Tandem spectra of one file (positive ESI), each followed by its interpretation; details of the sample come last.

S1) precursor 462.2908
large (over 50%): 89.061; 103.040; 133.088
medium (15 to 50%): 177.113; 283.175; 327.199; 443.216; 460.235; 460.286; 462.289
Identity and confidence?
Ion formula C19H44NO11+; adduct and structure open. (p = 0.94). Retention time: 2.7 min.
Assigned peaks: 283.175 C12H27O7+; 177.113 C8H17O4+; 103.040 C4H7O3+; 89.061 C4H9O2+

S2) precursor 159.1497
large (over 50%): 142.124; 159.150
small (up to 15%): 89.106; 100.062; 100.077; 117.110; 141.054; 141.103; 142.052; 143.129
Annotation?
Likely formula C8H18N2O ([M+H]+, ion C8H19N2O+). (p = 0.98). Retention time: 0.5 min.
Assigned peaks: 159.150 precursor; 142.124 C8H16NO+ (NH3 lost); 100.077 C5H10NO+ (C3H9N lost)
Possible structures for C8H18N2O [M+H]+ (probability): putrescine-C4:0, CCCC(=O)NCCCCN, p=20%; 4-amino-N-butylbutanamide, CCCCNC(=O)CCCN, p=7%; N-isobutyrylputrescine, CC(C)C(=O)NCCCCN, p=3%; something else, p=70%

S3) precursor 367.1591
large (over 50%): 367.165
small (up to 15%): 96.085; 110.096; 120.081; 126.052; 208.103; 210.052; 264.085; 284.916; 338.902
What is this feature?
Best structure, with high confidence: Rhodotorulic acid, CC(=O)N(O)CCCC1N=C(O)C(CCCN(O)C(C)=O)N=C1O (C14H24N4O6, [M+Na]+). Another ion of the same compound would help confirm this. (p = 0.93). Retention time: 1.3 min.
Assigned peaks: 367.165 precursor; 264.085 C11H15NNaO5+; 120.081 C8H10N+; 110.096 C7H12N+

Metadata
Organism or sample type: Homo sapiens
MS platform: maXis
Study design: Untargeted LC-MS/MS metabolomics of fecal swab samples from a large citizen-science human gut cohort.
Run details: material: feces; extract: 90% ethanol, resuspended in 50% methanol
Dataset: AmericanGut3K dataset
Tags: Fecal
